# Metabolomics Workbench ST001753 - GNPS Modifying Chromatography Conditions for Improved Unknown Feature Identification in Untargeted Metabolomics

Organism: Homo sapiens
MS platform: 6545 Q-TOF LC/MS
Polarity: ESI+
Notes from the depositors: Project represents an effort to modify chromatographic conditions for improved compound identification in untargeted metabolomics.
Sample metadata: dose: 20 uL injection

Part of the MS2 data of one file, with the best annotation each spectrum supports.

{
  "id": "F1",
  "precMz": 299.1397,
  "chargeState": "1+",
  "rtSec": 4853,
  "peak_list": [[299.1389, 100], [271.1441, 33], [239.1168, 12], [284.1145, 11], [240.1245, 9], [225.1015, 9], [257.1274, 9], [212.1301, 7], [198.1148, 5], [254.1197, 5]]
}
Best ion formula, uncertain: C17H19N2O3+.
Peak assignments: m/z 299.1389 C17H19N2O3+ precursor | m/z 284.1145 C16H16N2O3+• | m/z 271.1441 C16H19N2O2+ (CO lost) | m/z 257.1274 C15H17N2O2+ (C2H2O lost) | m/z 240.1245 C15H16N2O+• | m/z 239.1168 C15H15N2O+ (C2H4O2 lost) | m/z 225.1015 C14H13N2O+ (C3H6O2 lost) | m/z 212.1301 C14H16N2+• | m/z 198.1148 C13H14N2+•

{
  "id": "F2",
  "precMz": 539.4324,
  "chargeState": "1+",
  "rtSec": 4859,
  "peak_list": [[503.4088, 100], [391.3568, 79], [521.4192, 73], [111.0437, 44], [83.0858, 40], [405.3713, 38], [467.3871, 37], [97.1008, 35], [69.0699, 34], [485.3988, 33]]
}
Best ion formula, uncertain: C32H59O6+.
Peak assignments: m/z 521.4192 C32H57O5+ (H2O lost) | m/z 503.4088 C32H55O4+ (2 H2O lost) | m/z 485.3988 C32H53O3+ (3 H2O lost) | m/z 467.3871 C32H51O2+ (H8O4 lost) | m/z 405.3713 C27H49O2+ | m/z 391.3568 C26H47O2+ | m/z 111.0437 C6H7O2+ | m/z 97.1008 C7H13+ | m/z 83.0858 C6H11+ | m/z 69.0699 C5H9+

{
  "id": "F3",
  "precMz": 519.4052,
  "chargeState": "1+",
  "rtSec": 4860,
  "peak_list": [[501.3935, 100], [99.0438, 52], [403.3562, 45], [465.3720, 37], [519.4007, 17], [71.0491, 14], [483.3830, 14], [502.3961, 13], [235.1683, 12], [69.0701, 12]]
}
Composition C32H55O5+; not identified further.
Peak assignments: m/z 519.4007 C32H55O5+ precursor | m/z 501.3935 C32H53O4+ (H2O lost) | m/z 483.3830 C32H51O3+ (2 H2O lost) | m/z 465.3720 C32H49O2+ (3 H2O lost) | m/z 403.3562 C27H47O2+ | m/z 235.1683 C15H23O2+ | m/z 99.0438 C5H7O2+ | m/z 71.0491 C4H7O+ | m/z 69.0701 C5H9+

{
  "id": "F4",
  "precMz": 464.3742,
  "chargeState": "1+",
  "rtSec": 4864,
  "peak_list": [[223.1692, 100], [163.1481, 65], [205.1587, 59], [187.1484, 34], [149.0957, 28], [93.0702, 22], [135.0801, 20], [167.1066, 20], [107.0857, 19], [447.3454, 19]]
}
Best ion formula, uncertain: C28H50NO4+.
Peak assignments: m/z 447.3454 C28H47O4+ (NH3 lost) | m/z 223.1692 C14H23O2+ | m/z 205.1587 C14H21O+ | m/z 187.1484 C14H19+ | m/z 167.1066 C10H15O2+ | m/z 163.1481 C12H19+ | m/z 149.0957 C10H13O+ | m/z 135.0801 C9H11O+ | m/z 107.0857 C8H11+ | m/z 93.0702 C7H9+

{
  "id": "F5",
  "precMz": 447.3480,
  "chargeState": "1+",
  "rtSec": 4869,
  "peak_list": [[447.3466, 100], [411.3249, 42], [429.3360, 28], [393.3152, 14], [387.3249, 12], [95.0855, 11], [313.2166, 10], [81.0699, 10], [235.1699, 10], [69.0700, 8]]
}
Composition C28H47O4+; not identified further.
Peak assignments: m/z 447.3466 C28H47O4+ precursor | m/z 429.3360 C28H45O3+ (H2O lost) | m/z 411.3249 C28H43O2+ (2 H2O lost) | m/z 393.3152 C28H41O+ (3 H2O lost) | m/z 387.3249 C26H43O2+ (C2H4O2 lost) | m/z 235.1699 C15H23O2+ | m/z 95.0855 C7H11+ | m/z 81.0699 C6H9+ | m/z 69.0700 C5H9+

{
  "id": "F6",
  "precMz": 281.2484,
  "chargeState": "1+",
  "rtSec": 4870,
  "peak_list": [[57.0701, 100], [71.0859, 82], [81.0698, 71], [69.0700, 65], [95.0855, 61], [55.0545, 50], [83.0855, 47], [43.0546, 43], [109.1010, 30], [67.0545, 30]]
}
Composition C18H33O2+; not identified further. Class: Fatty Acyls.
Structure candidates for C18H34O3 [M+H-H2O]+, most likely first: 0.30 10-Oxooctadecanoic acid, CCCCCCCCC(=O)CCCCCCCCC(=O)O | 0.03 FA 18:1+1O, CCCCCCCCC1OC1CCCCCCCC(=O)O | 0.67 none of these
Peak assignments: m/z 109.1010 C8H13+ | m/z 95.0855 C7H11+ | m/z 83.0855 C6H11+ | m/z 81.0698 C6H9+ | m/z 71.0859 C5H11+ | m/z 69.0700 C5H9+ | m/z 67.0545 C5H7+ | m/z 57.0701 C4H9+ | m/z 55.0545 C4H7+ | m/z 43.0546 C3H7+

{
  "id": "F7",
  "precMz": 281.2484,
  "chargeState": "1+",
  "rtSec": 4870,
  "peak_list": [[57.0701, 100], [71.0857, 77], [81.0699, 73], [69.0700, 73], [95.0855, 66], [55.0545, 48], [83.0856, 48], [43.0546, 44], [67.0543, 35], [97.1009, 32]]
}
Composition C18H33O2+; not identified further.
Structure candidates for C18H34O3 [M+H-H2O]+, most likely first: 0.30 10-Oxooctadecanoic acid, CCCCCCCCC(=O)CCCCCCCCC(=O)O | 0.03 FA 18:1+1O, CCCCCCCCC1OC1CCCCCCCC(=O)O | 0.67 none of these
Peak assignments: m/z 97.1009 C7H13+ | m/z 95.0855 C7H11+ | m/z 83.0856 C6H11+ | m/z 81.0699 C6H9+ | m/z 71.0857 C5H11+ | m/z 69.0700 C5H9+ | m/z 67.0543 C5H7+ | m/z 57.0701 C4H9+ | m/z 55.0545 C4H7+ | m/z 43.0546 C3H7+

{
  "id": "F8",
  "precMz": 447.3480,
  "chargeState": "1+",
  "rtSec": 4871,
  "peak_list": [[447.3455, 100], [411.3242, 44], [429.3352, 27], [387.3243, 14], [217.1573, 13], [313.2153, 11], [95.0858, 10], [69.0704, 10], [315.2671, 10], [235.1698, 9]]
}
Composition C28H47O4+; not identified further.
Peak assignments: m/z 447.3455 C28H47O4+ precursor | m/z 429.3352 C28H45O3+ (H2O lost) | m/z 411.3242 C28H43O2+ (2 H2O lost) | m/z 387.3243 C26H43O2+ (C2H4O2 lost) | m/z 315.2671 C22H35O+ | m/z 235.1698 C15H23O2+ | m/z 95.0858 C7H11+ | m/z 69.0704 C5H9+

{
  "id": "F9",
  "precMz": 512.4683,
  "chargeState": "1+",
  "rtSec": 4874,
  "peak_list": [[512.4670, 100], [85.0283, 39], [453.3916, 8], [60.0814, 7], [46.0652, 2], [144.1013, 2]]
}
Level 3: CAR 24:0 | C31H61NO4 | [M+H]+. The spectrum gives chain length, not branching or attachment site.
Peak assignments: m/z 512.4670 C31H62NO4+ precursor | m/z 453.3916 C28H53O4+ (C3H9N lost) | m/z 144.1013 C7H14NO2+ | m/z 85.0283 C4H5O2+ | m/z 60.0814 C3H10N+ | m/z 46.0652 C2H8N+

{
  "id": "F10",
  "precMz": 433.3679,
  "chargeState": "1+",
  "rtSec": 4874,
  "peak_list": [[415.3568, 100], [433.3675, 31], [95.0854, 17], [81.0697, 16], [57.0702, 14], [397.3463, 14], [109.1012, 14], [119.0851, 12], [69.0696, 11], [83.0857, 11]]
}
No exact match. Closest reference: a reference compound, C=C(C)C1CCC2(C)C(CCC3C4(C)CCC(C)(C)C(O)C4CCC32C)C1(C)CCC(=O)O ([M+H]+ 459.3833), shifted by -26.0157 (-C2H2). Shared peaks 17, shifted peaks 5. Likely C28H48O3, observed as [M+H]+. The scaffold is a hypothesis.
Peak assignments: m/z 433.3675 C28H49O3+ precursor | m/z 415.3568 C28H47O2+ (H2O lost) | m/z 397.3463 C28H45O+ (2 H2O lost) | m/z 119.0851 C9H11+ | m/z 109.1012 C8H13+ | m/z 95.0854 C7H11+ | m/z 83.0857 C6H11+ | m/z 81.0697 C6H9+ | m/z 69.0696 C5H9+ | m/z 57.0702 C4H9+

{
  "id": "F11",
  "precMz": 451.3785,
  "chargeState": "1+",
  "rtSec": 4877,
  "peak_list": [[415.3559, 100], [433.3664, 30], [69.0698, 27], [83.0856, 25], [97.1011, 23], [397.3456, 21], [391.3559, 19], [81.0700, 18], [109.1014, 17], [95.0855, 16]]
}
Composition C28H51O4+; not identified further.
Peak assignments: m/z 433.3664 C28H49O3+ (H2O lost) | m/z 415.3559 C28H47O2+ (2 H2O lost) | m/z 397.3456 C28H45O+ (3 H2O lost) | m/z 391.3559 C26H47O2+ (C2H4O2 lost) | m/z 109.1014 C8H13+ | m/z 97.1011 C7H13+ | m/z 95.0855 C7H11+ | m/z 83.0856 C6H11+ | m/z 81.0700 C6H9+ | m/z 69.0698 C5H9+

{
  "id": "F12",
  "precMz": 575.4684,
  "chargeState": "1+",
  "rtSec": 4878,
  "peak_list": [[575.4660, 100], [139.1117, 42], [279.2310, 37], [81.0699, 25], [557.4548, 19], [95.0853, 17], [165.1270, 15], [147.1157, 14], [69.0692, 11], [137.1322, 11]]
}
Best ion formula, uncertain: C36H63O5+.
Peak assignments: m/z 575.4660 C36H63O5+ precursor | m/z 557.4548 C36H61O4+ (H2O lost) | m/z 279.2310 C18H31O2+ | m/z 165.1270 C11H17O+ | m/z 147.1157 C11H15+ | m/z 139.1117 C9H15O+ | m/z 137.1322 C10H17+ | m/z 95.0853 C7H11+ | m/z 81.0699 C6H9+ | m/z 69.0692 C5H9+

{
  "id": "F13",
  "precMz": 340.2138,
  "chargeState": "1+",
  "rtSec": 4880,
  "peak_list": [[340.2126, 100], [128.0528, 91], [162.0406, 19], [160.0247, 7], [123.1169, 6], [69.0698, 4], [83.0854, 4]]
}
Formula only (level 4): C19H33NS2, [M+H]+.
Peak assignments: m/z 340.2126 C19H34NS2+ precursor | m/z 162.0406 C6H12NS2+ | m/z 160.0247 C6H10NS2+ | m/z 128.0528 C6H10NS+ | m/z 123.1169 C9H15+ | m/z 83.0854 C6H11+ | m/z 69.0698 C5H9+

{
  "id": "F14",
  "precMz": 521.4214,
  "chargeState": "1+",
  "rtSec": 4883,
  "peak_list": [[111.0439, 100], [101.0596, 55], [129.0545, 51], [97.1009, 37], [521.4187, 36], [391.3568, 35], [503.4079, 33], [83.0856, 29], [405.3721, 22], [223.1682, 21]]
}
Level 4: C32H57O5+.
Peak assignments: m/z 521.4187 C32H57O5+ precursor | m/z 503.4079 C32H55O4+ (H2O lost) | m/z 405.3721 C27H49O2+ | m/z 391.3568 C26H47O2+ | m/z 223.1682 C14H23O2+ | m/z 129.0545 C6H9O3+ | m/z 111.0439 C6H7O2+ | m/z 101.0596 C5H9O2+ | m/z 97.1009 C7H13+ | m/z 83.0856 C6H11+

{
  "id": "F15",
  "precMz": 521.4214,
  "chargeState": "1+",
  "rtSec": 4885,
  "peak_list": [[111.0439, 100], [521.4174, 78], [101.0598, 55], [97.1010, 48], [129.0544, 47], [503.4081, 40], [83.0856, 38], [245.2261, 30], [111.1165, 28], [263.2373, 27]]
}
The ion is best explained as C32H57O5+.
Peak assignments: m/z 521.4174 C32H57O5+ precursor | m/z 503.4081 C32H55O4+ (H2O lost) | m/z 263.2373 C18H31O+ | m/z 245.2261 C18H29+ | m/z 129.0544 C6H9O3+ | m/z 111.1165 C8H15+ | m/z 111.0439 C6H7O2+ | m/z 101.0598 C5H9O2+ | m/z 97.1010 C7H13+ | m/z 83.0856 C6H11+

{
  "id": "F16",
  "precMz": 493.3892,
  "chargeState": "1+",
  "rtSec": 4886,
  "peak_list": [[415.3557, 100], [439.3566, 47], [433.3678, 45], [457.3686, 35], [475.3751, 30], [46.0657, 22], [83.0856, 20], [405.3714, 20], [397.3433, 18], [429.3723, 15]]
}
Composition C30H53O5+; not identified further.
Peak assignments: m/z 457.3686 C30H49O3+ (2 H2O lost) | m/z 439.3566 C30H47O2+ (3 H2O lost) | m/z 433.3678 C28H49O3+ (C2H4O2 lost) | m/z 429.3723 C29H49O2+ (CH2O2 + H2O lost) | m/z 415.3557 C28H47O2+ (C2H6O3 lost) | m/z 405.3714 C27H49O2+ (C3H4O3 lost) | m/z 83.0856 C6H11+

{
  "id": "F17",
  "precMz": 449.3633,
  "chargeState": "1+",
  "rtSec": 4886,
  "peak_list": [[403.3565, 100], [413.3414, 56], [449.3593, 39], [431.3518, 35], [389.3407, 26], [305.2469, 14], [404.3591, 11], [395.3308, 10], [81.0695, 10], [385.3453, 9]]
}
Composition C28H49O4+; not identified further.
Peak assignments: m/z 449.3593 C28H49O4+ precursor | m/z 431.3518 C28H47O3+ (H2O lost) | m/z 413.3414 C28H45O2+ (2 H2O lost) | m/z 403.3565 C27H47O2+ (CH2O2 lost) | m/z 395.3308 C28H43O+ (3 H2O lost) | m/z 389.3407 C26H45O2+ (C2H4O2 lost) | m/z 385.3453 C27H45O+ (CH2O2 + H2O lost) | m/z 305.2469 C20H33O2+ | m/z 81.0695 C6H9+

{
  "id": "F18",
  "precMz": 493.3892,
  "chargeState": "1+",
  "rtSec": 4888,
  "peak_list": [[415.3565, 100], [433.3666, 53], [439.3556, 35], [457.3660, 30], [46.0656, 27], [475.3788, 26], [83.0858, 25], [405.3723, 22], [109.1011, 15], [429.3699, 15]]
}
Composition C30H53O5+; not identified further.
Peak assignments: m/z 475.3788 C30H51O4+ (H2O lost) | m/z 457.3660 C30H49O3+ (2 H2O lost) | m/z 439.3556 C30H47O2+ (3 H2O lost) | m/z 433.3666 C28H49O3+ (C2H4O2 lost) | m/z 415.3565 C28H47O2+ (C2H6O3 lost) | m/z 405.3723 C27H49O2+ (C3H4O3 lost) | m/z 109.1011 C8H13+ | m/z 83.0858 C6H11+

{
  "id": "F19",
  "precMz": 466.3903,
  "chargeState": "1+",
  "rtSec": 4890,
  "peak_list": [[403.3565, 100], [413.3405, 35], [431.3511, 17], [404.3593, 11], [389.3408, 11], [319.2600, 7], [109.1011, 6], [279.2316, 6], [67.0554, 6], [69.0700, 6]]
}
Ion C28H52NO4+, likely [M+NH4]+ of C28H48O4; structure open.
Peak assignments: m/z 431.3511 C28H47O3+ (H2O + NH3 lost) | m/z 413.3405 C28H45O2+ (2 H2O + NH3 lost) | m/z 403.3565 C27H47O2+ (CH5NO2 lost) | m/z 389.3408 C26H45O2+ (C2H7NO2 lost) | m/z 279.2316 C18H31O2+ | m/z 109.1011 C8H13+ | m/z 69.0700 C5H9+

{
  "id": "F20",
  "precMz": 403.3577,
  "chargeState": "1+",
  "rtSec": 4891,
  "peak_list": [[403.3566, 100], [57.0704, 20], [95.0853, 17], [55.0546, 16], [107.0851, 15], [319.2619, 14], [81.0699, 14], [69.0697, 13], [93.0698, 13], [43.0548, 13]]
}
Composition C27H47O2+; not identified further.
Peak assignments: m/z 403.3566 C27H47O2+ precursor | m/z 319.2619 C21H35O2+ (C6H12 lost) | m/z 107.0851 C8H11+ | m/z 95.0853 C7H11+ | m/z 93.0698 C7H9+ | m/z 81.0699 C6H9+ | m/z 69.0697 C5H9+ | m/z 57.0704 C4H9+ | m/z 55.0546 C4H7+ | m/z 43.0548 C3H7+
